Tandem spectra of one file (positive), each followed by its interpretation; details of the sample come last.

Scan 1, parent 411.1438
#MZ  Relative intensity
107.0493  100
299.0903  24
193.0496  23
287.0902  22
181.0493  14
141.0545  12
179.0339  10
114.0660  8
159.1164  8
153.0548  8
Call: Ion C23H23O7+, likely [M+H]+ of C23H22O7; structure open. Likely class: Diarylheptanoids. Observed at 5.0 min.
Candidates for C23H22O7 [M+H]+, with the chance of each: COc1cc(O)c(Cc2ccccc2O)c(O)c1C(=O)C(O)Cc1ccc(O)cc1 (in silico) 0.15 | not listed 0.85
Annotated peaks: 107.0493 = C7H7O+ | 141.0545 = C7H9O3+ | 153.0548 = C8H9O3+ | 159.1164 = C12H15+ | 179.0339 = C9H7O4+ | 181.0493 = C9H9O4+ | 193.0496 = C10H9O4+

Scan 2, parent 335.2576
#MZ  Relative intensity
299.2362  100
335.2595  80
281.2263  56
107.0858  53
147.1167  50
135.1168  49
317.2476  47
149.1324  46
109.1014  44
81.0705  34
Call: Tentative: 11-Keto-pregnanediol (C21H34O3, [M+H]+), CC(O)C1CCC2C3CCC4CC(O)CCC4(C)C3C(=O)CC12C, or a close isomer. Observed at 4.9 min.
Annotated peaks: 107.0858 = C8H11+ | 109.1014 = C8H13+ | 135.1168 = C10H15+ | 147.1167 = C11H15+ | 149.1324 = C11H17+ | 281.2263 = C21H29+ (loss of 3 H2O) | 299.2362 = C21H31O+ (loss of 2 H2O) | 317.2476 = C21H33O2+ (loss of H2O) | 335.2595 = C21H35O3+ (precursor)

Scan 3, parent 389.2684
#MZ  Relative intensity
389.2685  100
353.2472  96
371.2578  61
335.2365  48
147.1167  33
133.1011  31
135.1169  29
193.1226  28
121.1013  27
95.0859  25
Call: Composition C24H37O4+; not identified further. Likely class: Steroids and steroid derivatives. Observed at 4.9 min.
Candidates, with the chance of each: CC(CCC(=O)O)C1CCC2C3C(=O)C(O)C4CC(O)CCC4(C)C3CCC12C as [M+H-H2O]+ 0.30 | 9(11),(5beta)-Cholenic acid-3alpha-ol-12-one, CC(CCC(=O)O)C1CCC2C3CCC4CC(O)CCC4(C)C3=CC(=O)C12C as [M+H]+ 0.07 | 3beta-Hydroxy-11-oxo-5beta-chol-8-en-24-oic Acid, CC(CCC(=O)O)C1CCC2C3=C(C(=O)CC21C)C1(C)CCC(O)CC1CC3 as [M+H]+ 0.05 | 3,6-Diketocholanic acid, CC(CCC(=O)O)C1CCC2C3CC(=O)C4CC(=O)CCC4(C)C3CCC12C as [M+H]+ 0.04 | not listed 0.54
Annotated peaks: 95.0859 = C7H11+ | 121.1013 = C9H13+ | 133.1011 = C10H13+ | 135.1169 = C10H15+ | 147.1167 = C11H15+ | 193.1226 = C12H17O2+ | 335.2365 = C24H31O+ (loss of 3 H2O) | 353.2472 = C24H33O2+ (loss of 2 H2O) | 371.2578 = C24H35O3+ (loss of H2O) | 389.2685 = C24H37O4+ (precursor)

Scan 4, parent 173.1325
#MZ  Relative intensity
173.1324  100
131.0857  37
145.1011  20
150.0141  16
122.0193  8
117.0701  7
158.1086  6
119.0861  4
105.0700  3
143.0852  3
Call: Composition C13H17+; not identified further. Observed at 4.9 min.
Candidates, with the chance of each: 4,6,7-trimethyl-1,2,3,4-tetrahydronaphthalen-1-ol, Cc1cc2c(cc1C)C(O)CCC2C as [M+H-H2O]+ 0.05 | 2,2,4,7-tetramethyl-1,3-dihydroinden-1-ol, Cc1ccc(C)c2c1CC(C)(C)C2O as [M+H-H2O]+ 0.04 | 1,1,6-Trimethyl-1,2-dihydronaphthalene, Cc1ccc2c(c1)C=CCC2(C)C as [M+H]+ 0.03 | not listed 0.88
Annotated peaks: 105.0700 = C8H9+ (loss of C5H8) | 117.0701 = C9H9+ (loss of C4H8) | 119.0861 = C9H11+ (loss of C4H6) | 131.0857 = C10H11+ (loss of C3H6) | 143.0852 = C11H11+ (loss of C2H6) | 145.1011 = C11H13+ (loss of C2H4) | 158.1086 = C12H14+• | 173.1324 = C13H17+ (precursor)

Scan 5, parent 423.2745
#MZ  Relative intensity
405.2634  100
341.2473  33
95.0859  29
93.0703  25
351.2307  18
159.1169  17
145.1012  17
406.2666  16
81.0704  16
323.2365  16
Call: Ion C24H39O6+, likely [M+H]+ of C24H38O6; structure open. Observed at 4.8 min.
Annotated peaks: 81.0704 = C6H9+ | 93.0703 = C7H9+ | 95.0859 = C7H11+ | 145.1012 = C11H13+ | 159.1169 = C12H15+ | 323.2365 = C23H31O+ | 341.2473 = C23H33O2+ (loss of CH6O4) | 405.2634 = C24H37O5+ (loss of H2O)

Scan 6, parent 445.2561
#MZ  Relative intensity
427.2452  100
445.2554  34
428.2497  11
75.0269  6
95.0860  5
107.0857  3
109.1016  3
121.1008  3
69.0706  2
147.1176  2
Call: Ion C24H38NaO6+, likely [M+Na]+ of C24H38O6; structure open. Observed at 4.8 min.
Annotated peaks: 95.0860 = C7H11+ | 427.2452 = C24H36NaO5+ (loss of H2O) | 445.2554 = C24H38NaO6+ (precursor)

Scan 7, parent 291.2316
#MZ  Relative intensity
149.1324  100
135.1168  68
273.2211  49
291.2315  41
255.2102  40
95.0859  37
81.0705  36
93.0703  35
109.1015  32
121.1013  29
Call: Ion C19H31O2+, likely [M+H]+ of C19H30O2; structure open. Observed at 4.9 min.
Candidates for C19H30O2 [M+H]+, with the chance of each: androst-5-en-3beta,17beta-diol, CC12CCC(O)CC1=CCC1C2CCC2(C)C(O)CCC12 0.11 | not listed 0.89
Annotated peaks: 81.0705 = C6H9+ | 93.0703 = C7H9+ | 95.0859 = C7H11+ | 109.1015 = C8H13+ | 121.1013 = C9H13+ | 135.1168 = C10H15+ | 149.1324 = C11H17+ | 255.2102 = C19H27+ (loss of 2 H2O) | 273.2211 = C19H29O+ (loss of H2O) | 291.2315 = C19H31O2+ (precursor)

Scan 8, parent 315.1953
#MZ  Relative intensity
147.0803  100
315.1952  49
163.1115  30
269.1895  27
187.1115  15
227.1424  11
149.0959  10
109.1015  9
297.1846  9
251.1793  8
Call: Composition C20H27O3+; not identified further. Observed at 4.9 min.
Annotated peaks: 109.1015 = C8H13+ | 147.0803 = C10H11O+ | 149.0959 = C10H13O+ | 163.1115 = C11H15O+ | 187.1115 = C13H15O+ | 227.1424 = C16H19O+ (loss of C4H8O2) | 251.1793 = C19H23+ (loss of CH2O2 + H2O) | 269.1895 = C19H25O+ (loss of CH2O2) | 297.1846 = C20H25O2+ (loss of H2O) | 315.1952 = C20H27O3+ (precursor)

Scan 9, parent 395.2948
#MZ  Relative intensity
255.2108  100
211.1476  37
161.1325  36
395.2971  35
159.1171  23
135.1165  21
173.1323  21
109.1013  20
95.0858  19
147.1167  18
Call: Best ion formula, uncertain: C27H39O2+. Another ion of the same compound would help confirm this. Observed at 4.8 min.
Annotated peaks: 95.0858 = C7H11+ | 109.1013 = C8H13+ | 135.1165 = C10H15+ | 147.1167 = C11H15+ | 159.1171 = C12H15+ | 161.1325 = C12H17+ | 173.1323 = C13H17+ | 211.1476 = C16H19+ | 255.2108 = C19H27+ | 395.2971 = C27H39O2+ (precursor)

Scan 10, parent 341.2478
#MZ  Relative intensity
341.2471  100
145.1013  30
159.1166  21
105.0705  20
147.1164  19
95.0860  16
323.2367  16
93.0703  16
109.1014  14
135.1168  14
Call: Composition C23H33O2+; not identified further. Likely class: Steroids and steroid derivatives. Possibly an in-source product of scan 5. Observed at 4.8 min.
Annotated peaks: 93.0703 = C7H9+ | 95.0860 = C7H11+ | 105.0705 = C8H9+ | 109.1014 = C8H13+ | 135.1168 = C10H15+ | 145.1013 = C11H13+ | 147.1164 = C11H15+ | 159.1166 = C12H15+ | 323.2367 = C23H31O+ (loss of H2O) | 341.2471 = C23H33O2+ (precursor)

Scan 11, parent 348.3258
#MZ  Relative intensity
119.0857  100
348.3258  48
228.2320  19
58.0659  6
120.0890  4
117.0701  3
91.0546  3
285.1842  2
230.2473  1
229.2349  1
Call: Composition C23H42NO+; not identified further. Observed at 4.9 min.
Annotated peaks: 58.0659 = C3H8N+ | 119.0857 = C9H11+ | 228.2320 = C14H30NO+ | 348.3258 = C23H42NO+ (precursor)

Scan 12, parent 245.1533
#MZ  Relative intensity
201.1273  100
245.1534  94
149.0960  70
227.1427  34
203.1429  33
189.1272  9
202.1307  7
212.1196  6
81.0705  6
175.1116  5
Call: Composition C16H21O2+; not identified further. Likely class: Benzopyrans. Observed at 4.9 min.
Annotated peaks: 81.0705 = C6H9+ | 149.0960 = C10H13O+ (loss of C6H8O) | 175.1116 = C12H15O+ (loss of C4H6O) | 189.1272 = C13H17O+ (loss of C3H4O) | 201.1273 = C14H17O+ (loss of C2H4O) | 203.1429 = C14H19O+ (loss of C2H2O) | 227.1427 = C16H19O+ (loss of H2O) | 245.1534 = C16H21O2+ (precursor)

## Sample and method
Source: Rattus norvegicus
MS platform: Q Exactive
Sample metadata: material: feces; latitude and longitude as deposited: 42.06 N, 87.67 W; time: time point 2; extract: methanol-water methanol-water (1:1); treatment: control diet; method: C18 reverse phase, positive mode, Q Exactive; strain: Sprague Dawley
Study: ONR Primary - Stool and Plasma
Keywords: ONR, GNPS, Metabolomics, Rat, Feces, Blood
